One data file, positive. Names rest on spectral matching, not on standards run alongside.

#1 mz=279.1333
70.0654 <21> <C4H8N+ pyrrolinium (proline/pyrrolidine immonium)>,
72.0810 <6> <C4H10N+>,
84.0809 <15> <C5H10N+>,
86.0966 <5> <C5H12N+>,
91.0543 <4> <C7H7+ benzyl/tropylium>,
114.0548 <4> <C5H8NO2+>,
116.0706 <100> <C5H10NO2+>,
117.0741 <5>,
119.0491 <6> <C8H7O+>,
120.0807 <6> <C8H10N+ phenylalanine immonium>,
130.0863 <4>,
132.0656 <4> <C5H10NO3+>,
136.0757 <91> <C8H10NO+ tyrosine immonium>,
137.0792 <8>,
147.0441 <3> <C9H7O2+>,
150.1276 <6>,
190.1226 <5>,
234.1121 <3> <C13H16NO3+ (CH3NO lost)>,
261.1230 <3>,
262.1057 <4>,
262.1532 <3>,
279.1328 <35> <C14H19N2O4+ precursor>
Assignment: [M+H]+, C14H18N2O4, c1cc(O)ccc1CC(N)C(=O)N1CCCC1C(=O)O, tyrosyl-proline [level 2]. (Organic acids and derivatives > Carboxylic acids and derivatives). Elutes at 0.6 min.

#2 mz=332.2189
70.0655 <11> <C4H8N+>,
72.0811 <47> <C4H10N+>,
84.0444 <3>,
84.0809 <36> <C5H10N+>,
86.0965 <100> <C5H12N+>,
87.0997 <5>,
114.0662 <6> <C4H8N3O+>,
116.0705 <6> <C5H10NO2+>,
121.0644 <6> <C8H9O+>,
123.0440 <12> <C7H7O2+>,
128.0707 <4>,
129.1022 <9> <C6H13N2O+>,
130.0860 <5> <C6H12NO2+>,
149.0599 <5> <C9H9O2+>,
185.1648 <61> <C10H21N2O+>,
186.1682 <8>,
201.1237 <3>,
213.1230 <4>,
213.1598 <22> <C11H21N2O2+>,
214.1628 <3>,
215.1390 <6> <C10H19N2O3+>,
297.1110 <4>
Assignment: C15H30N3O5+; most likely C15H29N3O5 as [M+H]+. No structure assigned. Estimated probability 0.96. Elutes at 0.7 min.
Chance of each structure for C15H29N3O5 [M+H]+: 9% Leu-Val-Thr, CC(C)CC(N)C(=O)NC(C(=O)NC(C(=O)O)C(C)O)C(C)C; 3% Ile-Val-Thr, CCC(C)C(N)C(=O)NC(C(=O)NC(C(=O)O)C(C)O)C(C)C; 88% something else

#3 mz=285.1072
70.0654 <19> <C4H8N+>,
72.0810 <11> <C4H10N+>,
84.0809 <38> <C5H10N+>,
86.0965 <8> <C5H12N+>,
116.0706 <25> <C5H10NO2+>,
130.0862 <15> <C6H12NO2+>,
136.0756 <17> <C8H10NO+>,
143.1178 <8>,
152.0704 <9> <C8H10NO2+>,
156.0806 <10> <C11H10N+>,
161.0709 <9> <C9H9N2O+>,
180.0655 <54> <C9H10NO3+>,
181.0691 <8>,
182.0812 <36> <C9H12NO3+>,
207.0765 <23> <C10H11N2O3+ (C2H6O3 lost)>,
208.0605 <100> <C10H10NO4+ (C2H7NO2 lost)>,
209.0640 <14>,
222.0761 <32> <C11H12NO4+ (CH5NO2 lost)>,
225.0870 <40> <C10H13N2O4+ (C2H4O2 lost)>,
232.0604 <37> <C12H10NO4+ (2 H2O + NH3 lost)>,
250.0705 <77> <C12H12NO5+ (H2O + NH3 lost)>,
251.0739 <16>
Assignment: The ion is C12H17N2O6+. Estimated probability 0.99. Elutes at 0.6 min.

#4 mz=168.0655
56.9652 <3>,
69.0702 <98> <C5H9+ (C3HNO3 lost)>,
70.0654 <12> <C4H8N+ (C4H2O3 lost)>,
70.0735 <7>,
84.0808 <5> <C5H10N+ (C3O3 lost)>,
84.9598 <65>,
95.0491 <7> <C6H7O+ (C2H3NO2 lost)>,
97.0649 <6> <C6H9O+ (C2HNO2 lost)>,
102.9702 <14>,
112.0756 <19> <C6H10NO+ (C2O2 lost)>,
116.9662 <5>,
120.9808 <4>,
122.0600 <5> <C7H8NO+ (CH2O2 lost)>,
123.0440 <42> <C7H7O2+ (CH3NO lost)>,
139.9823 <3>,
140.0345 <5> <C6H6NO3+ (C2H4 lost)>,
140.0705 <100> <C7H10NO2+ (CO lost)>,
141.0552 <5> <C7H9O3+ (HCN lost)>,
141.0742 <8>,
150.0551 <7> <C8H8NO2+ (H2O lost)>,
152.0705 <4>,
168.0653 <26> <C8H10NO3+ precursor>
Assignment: The ion is C8H10NO3+. Estimated probability 0.99. Elutes at 0.7 min.

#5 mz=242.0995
70.0654 <2> <C4H8N+>,
83.0604 <1>,
84.0446 <1> <C4H6NO+>,
84.0809 <4> <C5H10N+>,
86.0965 <3> <C5H12N+>,
112.0369 <11> <C3H7NNaO2+>,
123.0442 <1> <C7H7O2+>,
129.1021 <1>,
132.1019 <1> <C6H14NO2+>,
141.1022 <3>,
153.0522 <8> <C6H10NaO3+ (C3H7NO2 lost)>,
165.0909 <1>,
180.0656 <1>,
197.1284 <2>,
197.1645 <2>,
208.0605 <1>,
210.0872 <2>,
224.0898 <11> <C9H15NNaO4+ (H2O lost)>,
225.0941 <1>,
225.1598 <11>,
226.1633 <2>,
242.0997 <100> <C9H17NNaO5+ precursor>
Assignment: C9H17NNaO5+; most likely C9H17NO5 as [M+Na]+. No structure assigned. Estimated probability 0.98. Elutes at 0.6 min.
Chance of each structure for C9H17NO5 [M+Na]+: 27% pantothenic acid, CC(C)(CO)C(O)C(=O)NCCC(=O)O; 73% something else

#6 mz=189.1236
60.0448 <3>,
69.0703 <2>,
70.0654 <4> <C4H8N+>,
72.0811 <1>,
75.0555 <5> <C2H7N2O+>,
84.0809 <4> <C5H10N+>,
86.0604 <1>,
86.0965 <100> <C5H12N+>,
87.0997 <6>,
95.0602 <2>,
100.0756 <4>,
101.0597 <2>,
114.0662 <5>,
116.0703 <2>,
130.1227 <3>,
132.1019 <65> <C6H14NO2+ (C2H3NO lost)>,
133.1054 <5>,
142.0862 <4>,
143.1179 <51> <C7H15N2O+ (CH2O2 lost)>,
144.1215 <4>,
156.0893 <2>,
189.1233 <3> <C8H17N2O3+ precursor>
Assignment: C8H17N2O3+; most likely C8H16N2O3 as [M+H]+. No structure assigned. Class: Carboxylic acids and derivatives. Estimated probability 0.96. Elutes at 0.6 min.
Chance of each structure for C8H16N2O3 [M+H]+: 15% Gly-Ile, CCC(C)C(NC(=O)CN)C(=O)O; 12% Gly-Leu, CC(C)CC(NC(=O)CN)C(=O)O; 73% something else

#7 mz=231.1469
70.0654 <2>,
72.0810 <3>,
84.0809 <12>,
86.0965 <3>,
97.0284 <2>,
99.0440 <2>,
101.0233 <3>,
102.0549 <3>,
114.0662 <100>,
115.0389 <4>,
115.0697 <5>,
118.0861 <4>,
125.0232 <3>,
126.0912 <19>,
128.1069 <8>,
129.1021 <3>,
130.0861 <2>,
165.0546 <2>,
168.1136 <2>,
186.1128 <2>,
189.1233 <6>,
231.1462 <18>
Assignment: Not annotated. Elutes at 0.5 min.

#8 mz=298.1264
70.0654 <18> <C4H8N+>,
84.0809 <26> <C5H10N+>,
91.0542 <13> <C7H7+>,
120.0807 <45> <C8H10N+>,
131.0577 <21>,
132.0807 <20> <C9H10N+>,
178.0860 <13> <C10H12NO2+>,
192.1010 <17> <C11H14NO2+>,
194.0812 <14> <C10H12NO3+>,
198.0914 <14> <C13H12NO+>,
216.1021 <17> <C13H14NO2+ (CH6O4 lost)>,
222.0761 <21> <C11H12NO4+ (C3H8O2 lost)>,
234.1124 <100> <C13H16NO3+ (CH2O2 + H2O lost)>,
235.1158 <14>,
252.1225 <16> <C13H18NO4+ (CH2O2 lost)>,
258.0644 <14>,
262.1070 <85> <C14H16NO4+ (2 H2O lost)>,
263.1105 <16>,
264.0862 <21> <C13H14NO5+ (CH6O lost)>,
276.0749 <41>,
280.1173 <97> <C14H18NO5+ (H2O lost)>,
281.1213 <20>
Assignment: C14H20NO6+; most likely C14H19NO6 as [M+H]+. No structure assigned. Class: Carboxylic acids and derivatives. Estimated probability 0.93. Elutes at 0.6 min.
Chance of each structure for C14H19NO6 [M+H]+: 24% O=C(O)C(Cc1ccccc1)NCC1(O)OCC(O)C1O; 19% O=C(O)C(Cc1ccccc1)NCC(=O)C(O)C(O)CO; 57% something else

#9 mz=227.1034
70.0654 <100> <C4H8N+>,
72.0811 <7> <C4H10N+>,
84.0445 <44> <C4H6NO+>,
84.0809 <32> <C5H10N+>,
86.0965 <10> <C5H12N+>,
108.0444 <10>,
116.0706 <53> <C5H10NO2+>,
126.0549 <14>,
136.0758 <8>,
149.0961 <10>,
163.0866 <8>,
164.0703 <9>,
166.0860 <9>,
167.0808 <8>,
181.0972 <64> <C9H13N2O2+ (CH2O2 lost)>,
181.1317 <7>,
182.0815 <9>,
192.0657 <12>,
208.0952 <9>,
209.0921 <79> <C10H13N2O3+ (H2O lost)>,
210.0951 <8>,
227.1032 <40> <C10H15N2O4+ precursor>
Assignment: [M+H]+ of C10H14N2O4. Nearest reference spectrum PyroGlu-Pro, O=C1CCC(C(=O)N2CCCC2C(=O)O)N1; the fit is partial, so an isomer is as likely. Compound class: Organic acids and derivatives > Carboxylic acids and derivatives. Elutes at 0.5 min.

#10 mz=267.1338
70.0655 <14> <C4H8N+>,
84.0809 <19> <C5H10N+>,
86.0966 <9> <C5H12N+>,
87.0441 <14> <C4H7O2+>,
100.0755 <9> <C5H10NO+>,
107.0491 <22> <C7H7O+>,
120.0445 <13> <C7H6NO+>,
122.0715 <9>,
136.0759 <5> <C8H10NO+>,
140.0703 <5> <C7H10NO2+>,
140.0816 <7>,
149.0600 <6> <C9H9O2+>,
181.0970 <19> <C9H13N2O2+ (C4H6O2 lost)>,
182.0815 <9> <C9H12NO3+ (C4H7NO lost)>,
182.1302 <6>,
206.1175 <100> <C12H16NO2+ (CH3NO2 lost)>,
222.1108 <9>,
249.0863 <7>,
249.1227 <5> <C13H17N2O3+ (H2O lost)>,
250.0703 <7>,
250.1074 <21> <C13H16NO4+ (NH3 lost)>,
267.1334 <84> <C13H19N2O4+ precursor>
Assignment: C13H19N2O4+; most likely C13H18N2O4 as [M+H]+. No structure assigned. Estimated probability 0.76. Elutes at 0.7 min.
Chance of each structure for C13H18N2O4 [M+H]+: 41% 2-(4-aminobutanoylamino)-3-(4-hydroxyphenyl)propanoic acid, NCCCC(=O)NC(Cc1ccc(O)cc1)C(=O)O; 12% CC(CC(N)=O)NC(Cc1ccc(O)cc1)C(=O)O; 47% something else

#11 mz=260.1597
70.0654 <11> <C4H8N+>,
83.0605 <37> <C4H7N2+>,
84.0445 <45> <C4H6NO+>,
84.0808 <15> <C5H10N+>,
85.0648 <8>,
86.0965 <74> <C5H12N+>,
101.0710 <9> <C4H9N2O+>,
116.0705 <9> <C5H10NO2+>,
129.0656 <12> <C5H9N2O2+>,
130.0498 <13> <C5H8NO3+>,
132.1018 <51> <C6H14NO2+>,
143.1178 <16> <C7H15N2O+>,
160.0870 <16> <C9H10N3+>,
196.1451 <12> <C10H18N3O+ (CH2O2 + H2O lost)>,
197.1283 <67> <C10H17N2O2+ (CH5NO2 lost)>,
214.1075 <18> <C10H16NO4+ (CH6N2 lost)>,
214.1416 <8>,
216.0769 <12>,
242.1499 <100> <C11H20N3O3+ (H2O lost)>,
243.1338 <42> <C11H19N2O4+ (NH3 lost)>,
243.1541 <11>,
260.1634 <9> <C11H22N3O4+ precursor>
Assignment: C11H22N3O4+; most likely C11H21N3O4 as [M+H]+. No structure assigned. Class: Carboxylic acids and derivatives. Estimated probability 0.96. Elutes at 0.6 min.
Chance of each structure for C11H21N3O4 [M+H]+: 10% Gln-Ile, CCC(C)C(NC(=O)C(N)CCC(N)=O)C(=O)O; 6% Gln-Leu, CC(C)CC(NC(=O)C(N)CCC(N)=O)C(=O)O; 84% something else

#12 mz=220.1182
59.0496 <3> <C3H7O+>,
60.0448 <5>,
69.0702 <3> <C5H9+>,
72.0446 <8> <C3H6NO+>,
85.0649 <8> <C5H9O+>,
86.0965 <5> <C5H12N+>,
90.0549 <100> <C3H8NO2+>,
91.0582 <3>,
95.0491 <3> <C6H7O+>,
98.0236 <8> <C4H4NO2+>,
103.0753 <8> <C5H11O2+>,
116.0341 <16> <C4H6NO3+>,
124.0756 <12> <C7H10NO+ (C2H8O4 lost)>,
132.1018 <4>,
142.0862 <6> <C7H12NO2+ (C2H6O3 lost)>,
146.0811 <8>,
174.1125 <3> <C8H16NO3+ (CH2O2 lost)>,
184.0967 <21> <C9H14NO3+ (2 H2O lost)>,
202.1073 <29> <C9H16NO4+ (H2O lost)>,
202.1435 <21>,
203.1107 <3>,
220.1180 <30> <C9H18NO5+ precursor>
Assignment: C9H17NO5, seen as [M+H]+. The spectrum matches pantothenic acid, CC(C)(CO)C(O)C(=O)NCCC(=O)O (MSI level 2). Belongs to Organic oxygen compounds > Organooxygen compounds. Elutes at 0.5 min.

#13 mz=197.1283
70.0655 <7> <C4H8N+>,
72.0810 <8> <C4H10N+>,
84.0809 <21> <C5H10N+>,
87.0440 <8> <C4H7O2+>,
93.0698 <6> <C7H9+>,
97.0760 <16> <C5H9N2+>,
111.0918 <14> <C6H11N2+ (C4H6O2 lost)>,
114.0662 <11>,
119.0489 <8> <C8H7O+ (C2H10N2O lost)>,
124.0755 <12> <C7H10NO+ (C3H7NO lost)>,
136.0757 <35> <C8H10NO+ (C2H7NO lost)>,
137.0598 <22> <C8H9O2+ (C2H8N2 lost)>,
137.1071 <7> <C8H13N2+ (C2H4O2 lost)>,
151.0753 <8> <C9H11O2+ (CH6N2 lost)>,
152.0705 <15> <C8H10NO2+ (C2H7N lost)>,
168.1020 <6> <C9H14NO2+ (CH3N lost)>,
172.9542 <6>,
174.9854 <9>,
179.0695 <11>,
179.1180 <26> <C10H15N2O+ (H2O lost)>,
180.0638 <7>,
197.1283 <100> <C10H17N2O2+ precursor>
Assignment: The ion is C10H17N2O2+. Estimated probability 0.98. Elutes at 0.7 min.

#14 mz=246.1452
56.0500 <24> <C3H6N+>,
69.0702 <17> <C5H9+>,
70.0654 <28> <C4H8N+>,
72.0811 <19> <C4H10N+>,
84.0444 <14> <C4H6NO+>,
84.0809 <21> <C5H10N+>,
86.0965 <47> <C5H12N+>,
87.0554 <42> <C3H7N2O+>,
100.0757 <29> <C5H10NO+>,
104.0528 <59>,
110.0236 <17> <C5H4NO2+>,
116.0705 <100> <C5H10NO2+>,
128.0705 <16> <C6H10NO2+>,
132.1018 <23> <C6H14NO2+>,
141.1021 <43> <C7H13N2O+>,
164.1309 <14>,
166.0862 <71> <C9H12NO2+ (CH8N2O2 lost)>,
183.1127 <29> <C9H15N2O2+ (CH5NO2 lost)>,
187.1077 <42> <C8H15N2O3+ (C2H5NO lost)>,
200.1412 <16>,
212.0916 <63>,
229.1182 <37> <C10H17N2O4+ (NH3 lost)>
Assignment: C10H20N3O4+; most likely C10H19N3O4 as [M+H]+. No structure assigned. Class: Carboxylic acids and derivatives. Estimated probability 0.98. Elutes at 0.6 min.
Chance of each structure for C10H19N3O4 [M+H]+: 7% Asparaginyl-Isoleucine, CCC(C)C(NC(=O)C(N)CC(N)=O)C(=O)O; 5% Asn-Leu, CC(C)CC(NC(=O)C(N)CC(N)=O)C(=O)O; 88% something else

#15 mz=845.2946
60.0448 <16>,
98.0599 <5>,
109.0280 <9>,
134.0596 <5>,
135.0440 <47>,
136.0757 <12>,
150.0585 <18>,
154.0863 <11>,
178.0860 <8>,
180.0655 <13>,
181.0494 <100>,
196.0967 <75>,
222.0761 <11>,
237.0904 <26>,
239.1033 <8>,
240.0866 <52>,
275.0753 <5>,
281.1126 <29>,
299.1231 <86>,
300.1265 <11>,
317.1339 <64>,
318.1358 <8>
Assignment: No confident match or formula. Elutes at 0.6 min.

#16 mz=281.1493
70.0654 <20> <C4H8N+>,
72.0811 <16> <C4H10N+>,
81.0337 <11> <C5H5O+>,
84.0445 <9> <C4H6NO+>,
84.0809 <100> <C5H10N+>,
85.0843 <8>,
86.0966 <17> <C5H12N+>,
87.0441 <36> <C4H7O2+>,
114.0663 <18>,
116.0704 <8> <C5H10NO2+>,
120.0808 <56> <C8H10N+>,
123.0791 <14>,
128.0707 <8> <C6H10NO2+>,
130.0863 <19> <C6H12NO2+>,
149.1069 <10> <C9H13N2+>,
166.0726 <19>,
168.1134 <28>,
176.0704 <18> <C10H10NO2+>,
177.1017 <10> <C10H13N2O+>,
195.1127 <36> <C10H15N2O2+ (C4H6O2 lost)>,
235.1066 <10> <C12H15N2O3+ (C2H6O lost)>,
281.1497 <88> <C14H21N2O4+ precursor>
Assignment: C14H21N2O4+; most likely C14H20N2O4 as [M+H]+. No structure assigned. Estimated probability 0.92. Elutes at 0.5 min.

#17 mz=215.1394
55.0547 <3> <C4H7+>,
70.0654 <12> <C4H8N+ pyrrolinium (proline/pyrrolidine immonium)>,
72.0810 <53> <C4H10N+ valine immonium>,
73.0843 <3>,
74.0715 <2>,
84.0444 <1>,
84.0809 <4> <C5H10N+>,
86.0602 <1>,
86.0965 <4> <C5H12N+>,
98.0600 <2>,
114.0662 <3>,
116.0706 <100> <C5H10NO2+ (C5H9NO lost)>,
117.0739 <6>,
144.1017 <1>,
151.0754 <2>,
152.0701 <2>,
154.0863 <1>,
168.0652 <1>,
169.0495 <2>,
170.0815 <3> <C8H12NO3+ (C2H7N lost)>,
198.0760 <4>,
215.1393 <13> <C10H19N2O3+ precursor>
Assignment: Valylproline, C10H18N2O3, [M+H]+, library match (level 2). SMILES CC(C)C(N)C(=O)N1CCCC1C(=O)O. Class: Carboxylic acids and derivatives. Elutes at 0.5 min.

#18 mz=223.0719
72.0810 <5>,
80.0496 <11> <C5H6N+>,
84.0809 <6>,
87.0441 <9> <C4H7O2+>,
108.0444 <100> <C6H6NO+>,
109.0477 <7>,
112.0504 <4>,
133.0318 <5>,
134.0600 <5> <C8H8NO+ (C2H3NO3 lost)>,
136.0392 <5> <C7H6NO2+ (C3H5NO2 lost)>,
150.0913 <6>,
160.0393 <11> <C9H6NO2+ (CH5NO2 lost)>,
165.0544 <4> <C9H9O3+ (CH2N2O lost)>,
176.1100 <5>,
178.0498 <44> <C9H8NO3+ (CH3NO lost)>,
178.0728 <5>,
179.0537 <5>,
195.0763 <6> <C9H11N2O3+ (CO lost)>,
205.0970 <8>,
206.0448 <45> <C10H8NO4+ (NH3 lost)>,
206.0935 <4>,
207.0481 <6>
Assignment: C10H11N2O4+; most likely C10H10N2O4 as [M+H]+. No structure assigned. Estimated probability 0.71. Elutes at 0.4 min.

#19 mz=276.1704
70.0663 <8>,
72.0819 <5>,
84.0818 <39>,
86.0974 <9> <C5H12N+>,
91.0542 <14> <C7H7+>,
112.0756 <9> <C6H10NO+>,
116.0704 <5> <C5H10NO2+>,
120.0807 <21> <C8H10N+>,
129.1021 <12> <C6H13N2O+>,
130.0650 <7> <C9H8N+>,
130.0862 <7> <C6H12NO2+>,
132.0655 <12>,
147.0911 <5> <C9H11N2+>,
148.1116 <5> <C10H14N+>,
175.0863 <23> <C10H11N2O+>,
186.1284 <6> <C13H16N+ (C2H6N2O2 lost)>,
203.0814 <8> <C11H11N2O2+ (C4H11N lost)>,
229.1549 <11>,
231.1494 <21> <C14H19N2O+ (CH3NO lost)>,
259.1436 <100> <C15H19N2O2+ (NH3 lost)>,
260.1468 <20>,
276.1698 <76> <C15H22N3O2+ precursor>
Assignment: The ion is C15H22N3O2+. Class: Carboxylic acids and derivatives. Estimated probability 1.00. Elutes at 0.6 min.
Chance of each structure for C15H21N3O2 [M+H]+: 41% 3-(4-aminobutyl)-6-benzylpiperazine-2,5-dione, NCCCCC1NC(=O)C(Cc2ccccc2)NC1=O; 59% something else

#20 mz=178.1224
56.9652 <2>,
58.0656 <19> <C3H8N+>,
59.0734 <2>,
70.0654 <3> <C4H8N+>,
84.0809 <4> <C5H10N+ (C6H6O lost)>,
88.9685 <1>,
91.0543 <12> <C7H7+ (C4H9NO lost)>,
97.0650 <3> <C6H9O+ (C5H7N lost)>,
119.0492 <47> <C8H7O+ (C3H9N lost)>,
120.0525 <4>,
123.0916 <6>,
128.9507 <5>,
129.1021 <1>,
133.0651 <1>,
135.9452 <2>,
138.0548 <1>,
141.0915 <2>,
146.9614 <4>,
148.0336 <1>,
153.9560 <2>,
172.9529 <2>,
178.1226 <100> <C11H16NO+ precursor>
Assignment: The ion is C11H16NO+. Estimated probability 1.00. Elutes at 0.7 min.
Chance of each structure for C11H16NO [M]+: 17% (3-formylphenyl)methyl-trimethylazanium, C[N+](C)(C)Cc1cccc(C=O)c1; 17% (2-formylphenyl)methyl-trimethylazanium, C[N+](C)(C)Cc1ccccc1C=O; 16% trimethyl(phenacyl)azanium, C[N+](C)(C)CC(=O)c1ccccc1; 4% (4-formylphenyl)methyl-trimethylazanium, C[N+](C)(C)Cc1ccc(C=O)cc1; 46% something else

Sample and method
Species: Mus musculus
MS platform: Q Exactive
Study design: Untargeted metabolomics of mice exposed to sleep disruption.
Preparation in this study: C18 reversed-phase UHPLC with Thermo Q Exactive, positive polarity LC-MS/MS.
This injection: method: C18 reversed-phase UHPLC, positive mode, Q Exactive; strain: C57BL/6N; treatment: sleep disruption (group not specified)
Project: ONR MouseStudy
